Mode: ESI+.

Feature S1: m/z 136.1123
56.9651 1; 58.9612 1; 67.0545 1; 76.9330 6; 79.0542 1; 81.0698 2 [C6H9+ (C3H5N lost)]; 91.0542 18 [C7H7+ (C2H7N lost)]; 93.0206 1; 93.0696 1 [C7H9+ (C2H5N lost)]; 94.9436 3; 95.0856 1; 107.0494 1; 109.0648 2; 117.9597 9; 118.0651 2; 119.0488 1; 121.0886 3 [C8H11N+•]; 136.1121 100 [C9H14N+ (precursor)]
Interpretation: Ion formula C9H14N+; adduct and structure open. Class: Benzene and substituted derivatives. RT = 2.5 min

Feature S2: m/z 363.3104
57.0702 32 [C4H9+]; 69.0698 2 [C5H9+]; 71.0857 27 [C5H11+]; 73.0647 4 [C4H9O+]; 85.1012 22 [C6H13+]; 87.0440 1 [C4H7O2+]; 89.0597 100; 97.1015 1 [C7H13+]; 107.0702 6 [C4H11O3+]; 130.0867 2; 133.0859 23; 151.0970 3 [C6H15O4+]; 177.1121 2; 195.1229 6 [C8H19O5+ (C12H24 lost)]; 291.7887 1
Interpretation: [M+H]+, C20H42O5, CCCCCCCCCCCCOCCOCCOCCOCCO, 3,6,9,12-Tetraoxatetracosan-1-ol [level 2] Branching and double-bond position are not determined by this spectrum. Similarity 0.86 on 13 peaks. RT = 8.1 min

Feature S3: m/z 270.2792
57.0703 16 [C4H9+]; 71.0856 25 [C5H11+ (C12H25NO lost)]; 90.0630 2; 90.9290 1; 158.1541 53 [C9H20NO+ (C8H16 lost)]; 159.1578 2; 270.2790 100 [C17H36NO+ (precursor)]
Interpretation: Likely formula C17H35NO ([M+H]+, ion C17H36NO+). RT = 8.7 min.
Structure candidates for C17H35NO [M+H]+, most likely first: N,N-bis(2-ethylhexyl)formamide, CCCCC(CC)CN(C=O)CC(CC)CCCC, p=0.28; N,N-dioctylformamide, CCCCCCCCN(C=O)CCCCCCCC, p=0.06; N-octylnonanamide, CCCCCCCCNC(=O)CCCCCCCC, p=0.04; something else, p=0.62

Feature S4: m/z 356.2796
58.0655 100 [C3H8N+]; 81.0700 7 [C6H9+]; 84.0807 6 [C5H10N+]; 123.1168 31 [C9H15+]; 140.1434 16 [C9H18N+]; 217.1432 3; 356.2792 58 [C20H38NO4+ (precursor)]
Interpretation: Ion formula C20H38NO4+; adduct and structure open. Class: Fatty Acyls. RT = 4.8 min

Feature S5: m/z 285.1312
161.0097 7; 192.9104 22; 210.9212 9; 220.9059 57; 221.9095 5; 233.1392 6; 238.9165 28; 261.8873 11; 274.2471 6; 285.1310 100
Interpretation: Unassigned. RT = 3.7 min

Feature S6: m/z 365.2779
126.0526 80 [C4H9NNaO2+]; 173.0834 2; 185.0421 3; 203.0529 12; 240.2318 29 [C15H30NO+ (C4H8NNaO2 lost)]; 262.2137 59 [C15H29NNaO+ (C4H9NO2 lost)]; 263.2195 2; 307.2719 100 [C17H36N2NaO+ (C2H2O2 lost)]; 308.2746 3; 365.2769 42 [C19H38N2NaO3+ (precursor)]
Interpretation: [M+Na]+ of C19H38N2O3: Lauramidopropyl betaine, CCCCCCCCCCCC(=O)NCCC[N+](C)(C)CC(=O)[O-], or an isomer much like it. Class: Carboxylic acids and derivatives. RT = 5.3 min.
Structure candidates for C19H38N2O3 [M+Na]+, most likely first: Lauramidopropyl betaine, CCCCCCCCCCCC(=O)NCCC[N+](C)(C)CC(=O)[O-], p=0.94; something else, p=0.06

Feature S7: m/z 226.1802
57.0702 11 [C4H9+ (C9H15NO2 lost)]; 81.0699 32 [C6H9+ (C7H15NO2 lost)]; 83.0855 29 [C6H11+ (C7H13NO2 lost)]; 84.9598 16; 95.0854 29 [C7H11+ (C6H13NO2 lost)]; 97.1012 19 [C7H13+ (C6H11NO2 lost)]; 101.9497 12; 107.0855 21 [C8H11+ (C5H13NO2 lost)]; 111.0805 12 [C7H11O+ (C6H13NO lost)]; 121.1011 20 [C9H13+ (C4H11NO2 lost)]; 124.1120 13 [C8H14N+ (C5H10O2 lost)]; 162.0073 12; 163.1482 52 [C12H19+ (CH5NO2 lost)]; 173.1324 13 [C13H17+ (2 H2O + NH3 lost)]; 180.1745 88 [C12H22N+ (CH2O2 lost)]; 181.1586 20 [C12H21O+ (CH3NO lost)]; 198.1854 15 [C12H24NO+ (CO lost)]; 226.1800 100 [C13H24NO2+ (precursor)]
Interpretation: Ion formula C13H24NO2+; adduct and structure open. RT = 4.8 min.
Structure candidates, most likely first: 13-amino-13-oxotridecanoic acid, NC(=O)CCCCCCCCCCCC(=O)O as [M+H-H2O]+ (in silico), p=0.09; azacyclotetradecane-2,14-dione, O=C1CCCCCCCCCCCC(=O)N1 as [M+H]+, p=0.03; 12-(methylamino)-12-oxododecanoic acid, CNC(=O)CCCCCCCCCCC(=O)O as [M+H-H2O]+, p=0.03; something else, p=0.85

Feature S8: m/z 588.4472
55.0546 2; 71.0856 3; 101.0598 11 [C5H9O2+]; 111.0443 21 [C6H7O2+]; 121.9230 1; 125.0962 2; 129.0548 28 [C6H9O3+]; 147.0651 14 [C6H11O4+]; 189.1110 2; 201.1120 25 [C10H17O4+]; 202.1161 2; 227.1272 3; 313.2371 100 [C18H33O4+]; 314.2419 6; 585.7216 2
Interpretation: Likely formula C32H58O8 ([M+NH4]+, ion C32H62NO8+). RT = 9.7 min

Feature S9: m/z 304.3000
58.0655 11 [C3H8N+]; 84.9595 1; 91.0543 39 [C7H7+]; 212.2167 1; 212.2372 31 [C14H30N+ (C7H8 lost)]; 213.2407 1; 304.2997 100 [C21H38N+ (precursor)]
Interpretation: [M]+ of C21H38N: Benzododecinium, CCCCCCCCCCCC[N+](C)(C)Cc1ccccc1, or an isomer much like it. Class: Benzene and substituted derivatives. RT = 6.3 min.
Structure candidates for C21H38N [M]+, most likely first: Benzododecinium, CCCCCCCCCCCC[N+](C)(C)Cc1ccccc1, p=0.48; something else, p=0.52

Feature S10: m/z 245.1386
55.0547 10 [C4H7+ (C8H14O5 lost)]; 57.0338 11 [C3H5O+ (C9H16O4 lost)]; 67.0544 13 [C5H7+ (C7H14O5 lost)]; 69.0336 5 [C4H5O+ (C8H16O4 lost)]; 79.0545 3 [C6H7+ (C6H14O5 lost)]; 81.0699 3 [C6H9+ (C6H12O5 lost)]; 83.0855 23 [C6H11+ (C6H10O5 lost)]; 93.0701 4 [C7H9+ (C5H12O5 lost)]; 97.1012 72 [C7H13+ (C5H8O5 lost)]; 107.0855 17 [C8H11+ (C4H10O5 lost)]; 125.0961 100 [C8H13O+ (C4H8O4 lost)]; 135.0804 5 [C9H11O+ (C3H10O4 lost)]; 153.0912 3 [C9H13O2+ (C3H8O3 lost)]; 171.1013 16 [C9H15O3+ (C3H6O2 lost)]; 181.9191 4; 189.1121 61 [C9H17O4+ (C3H4O lost)]; 203.9035 18; 245.1378 32 [C12H21O5+ (precursor)]
Interpretation: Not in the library, but it fragments like Diethyl 2-methyl-3-oxosuccinate (CCOC(=O)C(=O)C(C)C(=O)OCC) offset by +42.0470 = +C3H6. Likely C12H20O5, observed as [M+H]+. The scaffold is a hypothesis. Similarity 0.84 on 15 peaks. RT = 3.6 min

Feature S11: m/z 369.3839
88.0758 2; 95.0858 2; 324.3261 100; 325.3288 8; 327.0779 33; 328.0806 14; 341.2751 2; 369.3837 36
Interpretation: Unknown. RT = 8.1 min

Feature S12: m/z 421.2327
51.9543 2; 128.9841 2; 141.0876 4; 145.8295 3; 146.9818 100 [C2H5NaO4P+]; 171.1379 12 [C10H19O2+]; 203.0444 19 [C6H13NaO4P+]; 221.0549 31 [C6H15NaO5P+]; 291.9623 2; 321.1432 85 [C12H27NaO6P+ (C6H12O lost)]; 421.2323 94 [C18H39NaO7P+ (precursor)]
Interpretation: Likely formula C18H39O7P ([M+Na]+, ion C18H39NaO7P+). Class: Organic phosphoric acids and derivatives. RT = 7.3 min.
Structure candidates for C18H39O7P [M+Na]+, most likely first: Tri(butoxyethyl)phosphate, CCCCOCCOP(=O)(OCCOCCCC)OCCOCCCC, p=0.17; something else, p=0.83

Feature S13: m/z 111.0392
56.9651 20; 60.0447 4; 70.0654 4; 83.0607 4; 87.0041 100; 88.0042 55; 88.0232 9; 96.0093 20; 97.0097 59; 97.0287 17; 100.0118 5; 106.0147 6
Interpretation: Not annotated. RT = 6.4 min

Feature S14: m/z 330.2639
57.0702 3; 60.0446 3; 71.0856 2; 73.0285 56 [C3H5O2+]; 90.9765 6; 116.0706 9 [C5H10NO2+]; 130.0858 3 [C6H12NO2+]; 162.0763 1; 212.2371 12 [C14H30N+ (C4H6O4 lost)]; 220.9349 1; 224.8962 2; 237.9076 4; 242.9070 4; 258.2427 13 [C15H32NO2+ (C3H4O2 lost)]; 268.2630 2; 284.2581 79 [C17H34NO2+ (CH2O2 lost)]; 285.2622 4; 330.2635 100 [C18H36NO4+ (precursor)]
Interpretation: Ion formula C18H36NO4+; adduct and structure open. Class: Carboxylic acids and derivatives. RT = 5.7 min

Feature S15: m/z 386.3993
55.0580 4; 60.0447 100 [C2H6NO+]; 69.0701 5 [C5H9+]; 81.0699 20 [C6H9+]; 83.0857 7 [C6H11+]; 95.0854 11 [C7H11+]; 97.1013 6 [C7H13+]; 109.1012 9 [C8H13+]; 140.1750 5; 199.1795 5; 297.9846 5; 324.3264 12 [C21H42NO+ (C3H10O lost)]; 325.3285 8; 338.3752 10; 350.3780 10 [C24H48N+ (2 H2O lost)]; 368.3881 90 [C24H50NO+ (H2O lost)]
Interpretation: Likely formula C24H51NO2 ([M+H]+, ion C24H52NO2+). RT = 8.0 min

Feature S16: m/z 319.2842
57.0703 36 [C4H9+]; 62.9555 2; 71.0857 24 [C5H11+]; 85.1012 16 [C6H13+]; 89.0597 100; 103.9202 3; 133.0859 14; 151.0970 4 [C6H15O4+ (C12H24 lost)]
Interpretation: Triethylene Glycol Monododecyl Ether, C18H38O4, [M+H]+, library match (level 2). SMILES CCCCCCCCCCCCOCCOCCOCCO Chain, branch and double-bond positions are not determined. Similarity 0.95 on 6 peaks. RT = 8.1 min

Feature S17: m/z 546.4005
57.0702 10 [C4H9+]; 71.0856 34 [C5H11+]; 85.1013 33 [C6H13+]; 87.0442 7 [C4H7O2+]; 89.0598 100; 121.0648 36 [C8H9O+]; 133.0858 56; 141.8988 4; 147.0797 6 [C10H11O+]; 165.0910 27 [C10H13O2+]; 177.1123 7; 209.1168 5 [C12H17O3+]; 247.2063 30 [C17H27O+]; 291.2326 34 [C19H31O2+]; 372.7707 4
Interpretation: Likely formula C29H52O8 ([M+NH4]+, ion C29H56NO8+). Class: Phenol ethers. RT = 7.8 min.
Structure candidates for C29H52O8 [M+NH4]+, most likely first: CCCCCCCCCc1ccc(OCCOCCOCCOCCOCCOCCOCCO)cc1, p=0.49; CCCCCCC(C)(C)c1ccc(OCCOCCOCCOCCOCCOCCOCCO)cc1, p=0.06; CCC(C)CCC(CC)c1ccc(OCCOCCOCCOCCOCCOCCOCCO)cc1, p=0.05; CC(C)CCCCCCc1ccc(OCCOCCOCCOCCOCCOCCOCCO)cc1, p=0.03; something else, p=0.37

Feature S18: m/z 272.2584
57.0703 11 [C4H9+]; 62.0603 100 [C2H8NO+]; 67.0544 1; 69.0702 2; 71.0857 9 [C5H11+]; 81.0700 3; 83.0856 2; 85.1012 5 [C6H13+ (C10H21NO2 lost)]; 90.0550 66 [C3H8NO2+ (C13H26 lost)]; 91.0580 1; 95.0855 8 [C7H11+ (C9H23NO2 lost)]; 109.1013 4; 123.1166 1; 254.2474 5 [C16H32NO+ (H2O lost)]; 255.2321 14 [C16H31O2+ (NH3 lost)]; 272.2585 8 [C16H34NO2+ (precursor)]
Interpretation: Fragments are those of a N-acylethanolamine. Mass fits NAE 14:0, C16H33NO2, as [M+H]+. Branching and the place of the chain on the backbone are not determined. RT = 7.3 min

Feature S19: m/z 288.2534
57.0703 2; 70.0653 8 [C4H8N+]; 71.0856 2 [C5H11+]; 85.1011 1 [C6H13+]; 88.0757 69 [C4H10NO+]; 90.9767 4; 95.0855 2 [C7H11+ (C9H23NO3 lost)]; 106.0863 100 [C4H12NO2+ (C12H22O lost)]; 109.1013 1 [C8H13+ (C8H21NO3 lost)]; 227.2004 28 [C14H27O2+ (C2H7NO lost)]; 270.2424 4 [C16H32NO2+ (H2O lost)]; 288.2526 4 [C16H34NO3+ (precursor)]
Interpretation: Lauryl diethanolamide, C16H33NO3, [M+H]+, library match (level 2). SMILES CCCCCCCCCCCC(=O)N(CCO)CCO Branching and double-bond position are not determined by this spectrum. (Fatty Acyls). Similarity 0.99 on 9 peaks. RT = 6.3 min

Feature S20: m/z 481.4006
58.0655 81 [C3H8N+]; 84.0810 3 [C5H10N+ tetrahydropyridinium (piperidine type)]; 89.0596 3; 123.1170 11 [C9H15+]; 134.9829 3; 140.1435 100 [C9H18N+]; 342.2647 25 [C19H36NO4+ (C9H17N lost)]; 481.4001 81 [C28H53N2O4+ (precursor)]
Interpretation: [M+H]+ of Bis(2,2,6,6-tetramethyl-4-piperidyl)sebacate (C28H52N2O4); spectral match. C1(C)(C)CC(OC(=O)CCCCCCCCC(=O)OC2CC(C)(C)NC(C)(C)C2)CC(C)(C)N1. Compound class: Lipids and lipid-like molecules / Fatty Acyls. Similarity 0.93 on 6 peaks. RT = 3.8 min

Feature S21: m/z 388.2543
58.0859 3; 70.9656 3; 89.0597 100 [C4H9O2+]; 100.9089 3; 108.0649 4; 133.0860 61 [C6H13O3+]; 177.1123 13 [C8H17O4+]; 282.9935 4
Interpretation: Best structure, with high confidence: Octaethylene glycol, OCCOCCOCCOCCOCCOCCOCCOCCO (C16H34O9, [M+NH4]+). Class: Organooxygen compounds. RT = 3.0 min.
Structure candidates for C16H34O9 [M+NH4]+, most likely first: Octaethylene glycol, OCCOCCOCCOCCOCCOCCOCCOCCO, p=0.91; something else, p=0.09

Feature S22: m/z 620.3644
54.8948 2; 97.1013 20 [C7H13+]; 107.0854 4; 125.0961 32 [C8H13O+]; 143.1068 2; 153.0911 12 [C9H13O2+]; 171.1012 10 [C9H15O3+]; 189.1122 77 [C9H17O4+]; 227.1277 100 [C12H19O4+]; 228.1307 4; 245.1384 10 [C12H21O5+]; 280.9349 2; 305.1763 2; 379.2110 10; 397.2216 49 [C21H33O7+]; 398.2273 3; 415.2323 35 [C21H35O8+]
Interpretation: Tentative composition C30H54NO12+. RT = 6.0 min

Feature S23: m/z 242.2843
57.0703 17 [C4H9+ (C12H27N lost)]; 58.0654 8 [C3H8N+ (C13H28 lost)]; 71.0855 23 [C5H11+ (C11H25N lost)]; 81.0699 2; 123.1166 2; 130.1590 13 [C8H20N+ (C8H16 lost)]; 178.9598 5; 178.9965 2; 226.0808 5; 242.2839 100 [C16H36N+ (precursor)]
Interpretation: Ion formula C16H36N+; adduct and structure open. Class: Organonitrogen compounds. RT = 5.7 min

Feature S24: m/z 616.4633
57.0702 12 [C4H9+]; 71.0857 16 [C5H11+]; 73.0648 5 [C4H9O+]; 83.0854 1; 85.1013 16 [C6H13+]; 87.0442 8 [C4H7O2+]; 89.0598 100 [C4H9O2+]; 99.1171 3; 117.0909 2; 130.0861 1; 131.0712 1; 133.0860 57 [C6H13O3+]; 134.0893 2; 141.1638 1; 177.1125 7 [C8H17O4+]; 362.0964 2; 447.3493 1
Interpretation: Likely formula C30H62O11 ([M+NH4]+, ion C30H66NO11+). Class: Organooxygen compounds. RT = 7.2 min.
Structure candidates for C30H62O11 [M+NH4]+, most likely first: CCCCCCCCCCOCCOCCOCCOCCOCCOCCOCCOCCOCCOCCO, p=0.46; something else, p=0.54

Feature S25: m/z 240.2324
57.0702 12 [C4H9+ (C11H21NO lost)]; 58.0654 8 [C3H8N+ (C12H22O lost)]; 69.0698 2 [C5H9+ (C10H21NO lost)]; 71.0854 2 [C5H11+ (C10H19NO lost)]; 83.0857 3 [C6H11+ (C9H19NO lost)]; 86.0966 3 [C5H12N+ (C10H18O lost)]; 97.1014 2 [C7H13+ (C8H17NO lost)]; 101.0602 2; 125.0961 8 [C8H13O+ (C7H17N lost)]; 152.1069 3; 158.9283 3; 176.9388 12; 181.1587 12 [C12H21O+ (C3H9N lost)]; 183.1744 4 [C12H23O+ (C3H7N lost)]; 183.9329 7; 198.9892 3; 199.9957 4; 240.2322 100 [C15H30NO+ (precursor)]
Interpretation: Ion formula C15H30NO+; adduct and structure open. RT = 5.4 min

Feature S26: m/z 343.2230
58.0654 5 [C3H8N+]; 84.9598 7; 112.0753 5 [C6H10NO+]; 197.1288 7 [C10H17N2O2+ (C7H14O3 lost)]; 225.1236 31 [C11H17N2O3+ (C6H14O2 lost)]; 232.9648 19; 240.2320 88 [C15H30NO+ (C2HNO4 lost)]; 241.1536 33 [C12H21N2O3+ (C5H10O2 lost)]; 250.9751 6; 255.1693 7 [C13H23N2O3+ (C4H8O2 lost)]; 256.8819 9; 259.1655 9 [C12H23N2O4+ (C5H8O lost)]; 265.1912 6 [C15H25N2O2+ (C2H6O3 lost)]; 278.8884 6; 293.1860 29 [C16H25N2O3+ (CH6O2 lost)]; 311.1966 100 [C16H27N2O4+ (CH4O lost)]; 312.1995 6; 325.2128 37 [C17H29N2O4+ (H2O lost)]
Interpretation: Likely formula C17H30N2O5 ([M+H]+, ion C17H31N2O5+). RT = 5.6 min

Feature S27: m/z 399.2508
51.9259 2; 52.0227 3; 55.0547 48 [C4H7+]; 57.0703 100 [C4H9+]; 59.0494 14 [C3H7O+]; 66.0892 3; 83.0856 38 [C6H11+]; 98.9841 23 [H4O4P+]; 101.0961 74 [C6H13O+]; 103.1154 3; 117.9593 3; 124.9995 12 [C2H6O4P+]; 143.0102 26 [C2H8O5P+]; 199.0731 75 [C6H16O5P+]; 225.2839 3; 279.0680 3; 357.1480 5; 379.2715 3
Interpretation: Level 2: Tri(butoxyethyl)phosphate | C18H39O7P | [M+H]+ | CCCCOCCOP(=O)(OCCOCCCC)OCCOCCCC. (Organic acids and derivatives > Organic phosphoric acids and derivatives). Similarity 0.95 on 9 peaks. RT = 7.3 min

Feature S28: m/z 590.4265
57.0703 13 [C4H9+]; 71.0856 34 [C5H11+]; 85.1012 28 [C6H13+]; 87.0438 6 [C4H7O2+]; 89.0598 100; 121.0648 11 [C8H9O+]; 133.0858 56; 147.0802 8 [C10H11O+]; 165.0919 9 [C10H13O2+]; 247.2056 34 [C17H27O+]; 291.2315 36 [C19H31O2+]; 355.9257 7
Interpretation: Likely formula C31H56O9 ([M+NH4]+, ion C31H60NO9+). Class: Phenol ethers. RT = 7.8 min.
Structure candidates for C31H56O9 [M+NH4]+, most likely first: CCCCCCCCCc1ccc(OCCOCCOCCOCCOCCOCCOCCOCCO)cc1, p=0.42; CCCCCCC(C)(C)c1ccc(OCCOCCOCCOCCOCCOCCOCCOCCO)cc1, p=0.07; CCC(C)CCC(CC)c1ccc(OCCOCCOCCOCCOCCOCCOCCOCCO)cc1, p=0.03; something else, p=0.48

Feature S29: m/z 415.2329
55.0545 9 [C4H7+]; 67.0544 7 [C5H7+]; 69.0337 5 [C4H5O+]; 81.0698 3; 83.0856 17 [C6H11+]; 93.0700 2; 97.1013 65 [C7H13+]; 107.0856 14 [C8H11+]; 111.0801 1; 125.0961 100 [C8H13O+]; 126.0995 2; 135.0804 8 [C9H11O+]; 143.1067 5 [C8H15O2+]; 153.0911 6 [C9H13O2+]; 171.1014 6 [C9H15O3+]; 189.1122 51 [C9H17O4+]; 227.1275 15 [C12H19O4+ (C9H16O4 lost)]; 415.2314 6 [C21H35O8+ (precursor)]
Interpretation: Ion formula C21H35O8+; adduct and structure open. RT = 5.0 min

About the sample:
Instrument: Q Exactive
Run type: blank
Method: LC-MS/MS, Q Exactive, DDA
Title: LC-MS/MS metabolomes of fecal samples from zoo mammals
